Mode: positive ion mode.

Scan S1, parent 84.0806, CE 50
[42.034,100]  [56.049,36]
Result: Composition C5H10N+; not identified further. Possibly formed in the source. Estimated probability 0.99. Eluted at 1163 s.
Peaks: 42.034 C2H4N+ (C3H6 lost) | 56.049 C3H6N+ (C2H4 lost)

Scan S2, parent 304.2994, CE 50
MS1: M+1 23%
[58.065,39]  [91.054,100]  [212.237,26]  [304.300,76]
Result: [M]+ of C21H38N: Benzododecinium, CCCCCCCCCCCC[N+](C)(C)Cc1ccccc1, or an isomer much like it. Likely class: Benzene and substituted derivatives. Estimated probability 0.97. Eluted at 1164 s.
Peaks: 58.065 C3H8N+ | 91.054 C7H7+ | 212.237 C14H30N+ (C7H8 lost) | 304.300 precursor
Chance of each structure for C21H38N [M]+: Benzododecinium, CCCCCCCCCCCC[N+](C)(C)Cc1ccccc1: 0.97 | other: 0.03

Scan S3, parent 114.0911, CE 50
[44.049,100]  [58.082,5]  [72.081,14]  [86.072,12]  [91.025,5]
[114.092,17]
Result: Composition C6H12NO+; not identified further. Estimated probability 0.99. Eluted at 1165 s.
Peaks: 44.049 C2H6N+ (C4H6O lost) | 72.081 C4H10N+ (C2H2O lost) | 114.092 precursor

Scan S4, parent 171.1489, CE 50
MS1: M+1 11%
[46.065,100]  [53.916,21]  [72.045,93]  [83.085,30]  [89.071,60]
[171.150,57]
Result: [M+H]+ of C9H18N2O: 3-Cyclohexyl-1,1-dimethylurea, CN(C)C(=O)NC1CCCCC1. Likely class: Organic carbonic acids and derivatives. Estimated probability 0.91. Eluted at 1165 s.
Peaks: 46.065 C2H8N+ (C7H11NO lost) | 72.045 C3H6NO+ (C6H13N lost) | 83.085 C6H11+ (*C1CCCCC1) | 89.071 C3H9N2O+ (C6H10 lost) | 171.150 precursor
Chance of each structure for C9H18N2O [M+H]+: 3-Cyclohexyl-1,1-dimethylurea, CN(C)C(=O)NC1CCCCC1: 0.91 | other: 0.09

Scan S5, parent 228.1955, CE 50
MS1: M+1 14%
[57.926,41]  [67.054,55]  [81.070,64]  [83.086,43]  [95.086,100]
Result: Composition C13H26NO2+; not identified further. Estimated probability 1.00. Eluted at 1165 s.
Peaks: 67.054 C5H7+ (C8H19NO2 lost) | 81.070 C6H9+ (C7H17NO2 lost) | 83.086 C6H11+ (C7H15NO2 lost) | 95.086 C7H11+ (C6H15NO2 lost)

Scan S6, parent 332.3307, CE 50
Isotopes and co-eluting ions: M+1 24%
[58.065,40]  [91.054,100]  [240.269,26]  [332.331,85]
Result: [M]+ of C23H42N: Benzyl-dimethyl-tetradecylammonium, CCCCCCCCCCCCCC[N+](C)(C)Cc1ccccc1, or an isomer much like it. Likely class: Benzene and substituted derivatives. Estimated probability 0.97. Eluted at 1166 s.
Peaks: 58.065 C3H8N+ | 91.054 C7H7+ | 240.269 C16H34N+ (C7H8 lost) | 332.331 precursor
Chance of each structure for C23H42N [M]+: Benzyl-dimethyl-tetradecylammonium, CCCCCCCCCCCCCC[N+](C)(C)Cc1ccccc1: 0.97 | other: 0.03

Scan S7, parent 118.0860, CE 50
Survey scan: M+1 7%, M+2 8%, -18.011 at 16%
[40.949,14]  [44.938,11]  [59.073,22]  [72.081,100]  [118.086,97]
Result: Composition C5H12NO2+; not identified further. Likely class: Carboxylic acids and derivatives. Estimated probability 1.00. Eluted at 1168 s.
Peaks: 72.081 C4H10N+ (CH2O2 lost) | 118.086 precursor

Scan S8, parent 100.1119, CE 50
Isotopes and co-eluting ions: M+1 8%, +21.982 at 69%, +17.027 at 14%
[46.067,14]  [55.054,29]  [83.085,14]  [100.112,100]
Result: Composition C6H14N+; not identified further. Estimated probability 1.00. Eluted at 1168 s.
Peaks: 55.054 C4H7+ (C2H7N lost) | 83.085 C6H11+ (NH3 lost) | 100.112 precursor

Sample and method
Organism: Homo sapiens (uninfected)
Instrument: Thermo Orbitrap Exploris 240
Sample metadata: treatment: vehicle (DMSO); time: 12 h; health: uninfected; material: red blood cells; chromatography: HILIC; Atlantis Premier BEH Z-HILIC (100 x 2.1mm, 1.7um)
Project: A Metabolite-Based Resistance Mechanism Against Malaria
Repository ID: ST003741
